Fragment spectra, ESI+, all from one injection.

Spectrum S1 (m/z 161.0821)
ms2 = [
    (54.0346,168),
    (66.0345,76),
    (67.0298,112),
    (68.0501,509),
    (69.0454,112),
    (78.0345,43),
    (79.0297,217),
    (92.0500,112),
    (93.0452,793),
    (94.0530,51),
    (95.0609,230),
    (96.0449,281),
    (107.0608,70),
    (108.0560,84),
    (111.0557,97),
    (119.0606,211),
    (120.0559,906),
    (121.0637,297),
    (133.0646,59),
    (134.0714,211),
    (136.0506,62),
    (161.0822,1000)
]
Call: Composition C8H9N4+; not identified further. RT 0.0 min.
Peaks: 54.0346 = C3H4N+; 66.0345 = C4H4N+; 67.0298 = C3H3N2+; 68.0501 = C4H6N+; 69.0454 = C3H5N2+; 78.0345 = C5H4N+; 79.0297 = C4H3N2+; 92.0500 = C6H6N+; 93.0452 = C5H5N2+; 95.0609 = C5H7N2+; 107.0608 = C6H7N2+; 108.0560 = C5H6N3+; 119.0606 = C7H7N2+; 120.0559 = C6H6N3+; 121.0637 = C6H7N3+•; 134.0714 = C7H8N3+; 161.0822 = C8H9N4+ (precursor)

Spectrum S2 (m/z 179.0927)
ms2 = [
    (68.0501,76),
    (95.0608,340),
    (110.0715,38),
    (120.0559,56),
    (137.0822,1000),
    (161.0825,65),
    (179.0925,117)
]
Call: Composition C8H11N4O+; not identified further. RT 0.1 min.
Peaks: 68.0501 = C4H6N+; 95.0608 = C5H7N2+; 120.0559 = C6H6N3+; 137.0822 = C6H9N4+; 161.0825 = C8H9N4+; 179.0925 = C8H11N4O+ (precursor)

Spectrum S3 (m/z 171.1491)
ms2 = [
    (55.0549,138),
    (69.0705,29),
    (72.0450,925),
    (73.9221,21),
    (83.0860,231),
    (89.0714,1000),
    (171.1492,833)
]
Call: Likely formula C9H18N2O ([M+H]+, ion C9H19N2O+). RT 0.1 min.
Candidates for C9H18N2O [M+H]+, with the chance of each: 3-Cyclohexyl-1,1-dimethylurea, CN(C)C(=O)NC1CCCCC1 (14%); not listed (86%)
Peaks: 55.0549 = C4H7+; 72.0450 = C3H6NO+; 83.0860 = C6H11+; 89.0714 = C3H9N2O+; 171.1492 = C9H19N2O+ (precursor)

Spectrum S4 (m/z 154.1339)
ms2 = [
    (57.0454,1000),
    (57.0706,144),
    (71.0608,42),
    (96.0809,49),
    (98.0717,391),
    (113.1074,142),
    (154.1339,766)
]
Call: Likely formula C8H15N3 ([M+H]+, ion C8H16N3+). RT 0.1 min.
Peaks: 57.0454 = C2H5N2+; 57.0706 = C4H9+; 71.0608 = C3H7N2+; 96.0809 = C6H10N+; 98.0717 = C4H8N3+; 113.1074 = C6H13N2+; 154.1339 = C8H16N3+ (precursor)

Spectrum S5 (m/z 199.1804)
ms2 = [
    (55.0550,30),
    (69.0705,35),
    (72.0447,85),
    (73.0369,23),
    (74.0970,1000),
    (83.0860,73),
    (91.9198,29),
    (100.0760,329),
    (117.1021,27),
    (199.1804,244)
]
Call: Likely formula C11H22N2O ([M+H]+, ion C11H23N2O+). Class: Organic carbonic acids and derivatives. RT 0.1 min.
Candidates for C11H22N2O [M+H]+, with the chance of each: 3-cyclohexyl-1,1-diethylurea, CCN(CC)C(=O)NC1CCCCC1 (20%); not listed (80%)
Peaks: 72.0447 = C3H6NO+; 74.0970 = C4H12N+; 83.0860 = C6H11+; 100.0760 = C5H10NO+; 199.1804 = C11H23N2O+ (precursor)

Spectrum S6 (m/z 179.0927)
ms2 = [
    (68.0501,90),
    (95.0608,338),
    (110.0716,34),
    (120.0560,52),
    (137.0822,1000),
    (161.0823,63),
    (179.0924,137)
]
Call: Composition C8H11N4O+; not identified further. RT 0.1 min.
Peaks: 68.0501 = C4H6N+; 95.0608 = C5H7N2+; 120.0560 = C6H6N3+; 137.0822 = C6H9N4+; 161.0823 = C8H9N4+; 179.0924 = C8H11N4O+ (precursor)

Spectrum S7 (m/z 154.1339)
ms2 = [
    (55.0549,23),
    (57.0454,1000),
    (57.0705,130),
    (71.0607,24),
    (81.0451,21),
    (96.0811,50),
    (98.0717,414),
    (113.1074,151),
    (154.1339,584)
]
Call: Likely formula C8H15N3 ([M+H]+, ion C8H16N3+). RT 0.2 min.
Peaks: 57.0454 = C2H5N2+; 57.0705 = C4H9+; 96.0811 = C6H10N+; 98.0717 = C4H8N3+; 113.1074 = C6H13N2+; 154.1339 = C8H16N3+ (precursor)

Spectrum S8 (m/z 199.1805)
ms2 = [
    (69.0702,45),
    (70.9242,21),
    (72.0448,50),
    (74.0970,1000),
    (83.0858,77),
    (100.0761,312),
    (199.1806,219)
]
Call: Likely formula C11H22N2O ([M+H]+, ion C11H23N2O+). Class: Organic carbonic acids and derivatives. RT 0.2 min.
Candidates for C11H22N2O [M+H]+, with the chance of each: 3-cyclohexyl-1,1-diethylurea, CCN(CC)C(=O)NC1CCCCC1 (20%); not listed (80%)
Peaks: 69.0702 = C5H9+; 72.0448 = C3H6NO+; 74.0970 = C4H12N+; 83.0858 = C6H11+; 100.0761 = C5H10NO+; 199.1806 = C11H23N2O+ (precursor)

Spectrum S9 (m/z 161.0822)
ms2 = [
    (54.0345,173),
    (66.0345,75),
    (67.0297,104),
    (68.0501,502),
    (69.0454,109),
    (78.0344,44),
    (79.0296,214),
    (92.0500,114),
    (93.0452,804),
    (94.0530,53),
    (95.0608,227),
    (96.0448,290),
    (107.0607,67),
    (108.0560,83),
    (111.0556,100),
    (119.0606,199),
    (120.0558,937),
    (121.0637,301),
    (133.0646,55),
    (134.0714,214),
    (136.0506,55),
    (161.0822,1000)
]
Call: Composition C8H9N4+; not identified further. RT 0.2 min.
Peaks: 54.0345 = C3H4N+; 66.0345 = C4H4N+; 67.0297 = C3H3N2+; 68.0501 = C4H6N+; 69.0454 = C3H5N2+; 78.0344 = C5H4N+; 79.0296 = C4H3N2+; 92.0500 = C6H6N+; 93.0452 = C5H5N2+; 95.0608 = C5H7N2+; 107.0607 = C6H7N2+; 108.0560 = C5H6N3+; 119.0606 = C7H7N2+; 120.0558 = C6H6N3+; 121.0637 = C6H7N3+•; 134.0714 = C7H8N3+; 161.0822 = C8H9N4+ (precursor)

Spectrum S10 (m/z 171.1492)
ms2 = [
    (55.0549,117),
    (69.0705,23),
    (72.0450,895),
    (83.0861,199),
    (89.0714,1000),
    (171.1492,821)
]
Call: Likely formula C9H18N2O ([M+H]+, ion C9H19N2O+). RT 0.2 min.
Candidates for C9H18N2O [M+H]+, with the chance of each: 3-Cyclohexyl-1,1-dimethylurea, CN(C)C(=O)NC1CCCCC1 (14%); not listed (86%)
Peaks: 55.0549 = C4H7+; 72.0450 = C3H6NO+; 83.0861 = C6H11+; 89.0714 = C3H9N2O+; 171.1492 = C9H19N2O+ (precursor)

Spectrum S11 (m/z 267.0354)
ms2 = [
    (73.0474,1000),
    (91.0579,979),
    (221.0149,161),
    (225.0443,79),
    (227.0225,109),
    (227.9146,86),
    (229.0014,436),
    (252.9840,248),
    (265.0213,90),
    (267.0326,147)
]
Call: No annotation. RT 0.3 min.

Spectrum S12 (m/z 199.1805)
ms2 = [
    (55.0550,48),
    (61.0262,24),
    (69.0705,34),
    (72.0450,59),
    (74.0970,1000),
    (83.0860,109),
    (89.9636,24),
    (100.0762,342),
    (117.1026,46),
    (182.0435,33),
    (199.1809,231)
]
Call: Likely formula C11H22N2O ([M+H]+, ion C11H23N2O+). Class: Organic carbonic acids and derivatives. RT 0.3 min.
Candidates for C11H22N2O [M+H]+, with the chance of each: 3-cyclohexyl-1,1-diethylurea, CCN(CC)C(=O)NC1CCCCC1 (20%); not listed (80%)
Peaks: 55.0550 = C4H7+; 72.0450 = C3H6NO+; 74.0970 = C4H12N+; 83.0860 = C6H11+; 100.0762 = C5H10NO+; 117.1026 = C5H13N2O+; 199.1809 = C11H23N2O+ (precursor)

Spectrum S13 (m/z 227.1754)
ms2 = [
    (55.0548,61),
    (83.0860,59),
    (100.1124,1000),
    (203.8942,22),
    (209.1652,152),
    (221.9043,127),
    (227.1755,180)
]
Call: Composition C12H23N2O2+; not identified further. RT 0.3 min.
Peaks: 55.0548 = C4H7+; 83.0860 = C6H11+; 100.1124 = C6H14N+; 209.1652 = C12H21N2O+; 227.1755 = C12H23N2O2+ (precursor)

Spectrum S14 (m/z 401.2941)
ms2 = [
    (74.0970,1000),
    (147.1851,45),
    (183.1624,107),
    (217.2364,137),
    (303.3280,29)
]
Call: Unassigned. RT 0.3 min.

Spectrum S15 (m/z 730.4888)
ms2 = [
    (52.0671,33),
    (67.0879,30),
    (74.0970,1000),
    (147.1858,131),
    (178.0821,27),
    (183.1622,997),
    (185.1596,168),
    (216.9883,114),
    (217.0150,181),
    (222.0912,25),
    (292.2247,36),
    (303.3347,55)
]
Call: Not annotated. RT 0.3 min.

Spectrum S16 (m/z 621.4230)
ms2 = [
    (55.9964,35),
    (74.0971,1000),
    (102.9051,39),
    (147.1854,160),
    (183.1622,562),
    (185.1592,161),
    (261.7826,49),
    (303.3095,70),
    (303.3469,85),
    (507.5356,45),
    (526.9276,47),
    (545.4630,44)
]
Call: No confident match or formula. RT 0.4 min.

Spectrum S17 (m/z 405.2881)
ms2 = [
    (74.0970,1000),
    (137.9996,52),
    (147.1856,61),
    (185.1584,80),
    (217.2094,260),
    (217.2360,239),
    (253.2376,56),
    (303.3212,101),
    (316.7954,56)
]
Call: Not annotated. RT 0.4 min.

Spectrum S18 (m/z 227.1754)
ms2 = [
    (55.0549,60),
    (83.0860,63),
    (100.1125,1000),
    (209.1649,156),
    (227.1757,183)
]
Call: Composition C12H23N2O2+; not identified further. RT 0.5 min.
Peaks: 55.0549 = C4H7+; 83.0860 = C6H11+; 100.1125 = C6H14N+; 209.1649 = C12H21N2O+; 227.1757 = C12H23N2O2+ (precursor)

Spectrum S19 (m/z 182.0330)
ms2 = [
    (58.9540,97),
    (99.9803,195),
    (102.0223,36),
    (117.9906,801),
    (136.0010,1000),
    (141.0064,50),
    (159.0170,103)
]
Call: Unknown. RT 0.7 min.

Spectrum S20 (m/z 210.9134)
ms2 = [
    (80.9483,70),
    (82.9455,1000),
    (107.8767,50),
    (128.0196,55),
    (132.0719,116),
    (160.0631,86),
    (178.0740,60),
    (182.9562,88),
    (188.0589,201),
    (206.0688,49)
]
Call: Unknown. RT 0.7 min.

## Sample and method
Source given for the study: environmental samples
MS platform: Q Exactive
Preparation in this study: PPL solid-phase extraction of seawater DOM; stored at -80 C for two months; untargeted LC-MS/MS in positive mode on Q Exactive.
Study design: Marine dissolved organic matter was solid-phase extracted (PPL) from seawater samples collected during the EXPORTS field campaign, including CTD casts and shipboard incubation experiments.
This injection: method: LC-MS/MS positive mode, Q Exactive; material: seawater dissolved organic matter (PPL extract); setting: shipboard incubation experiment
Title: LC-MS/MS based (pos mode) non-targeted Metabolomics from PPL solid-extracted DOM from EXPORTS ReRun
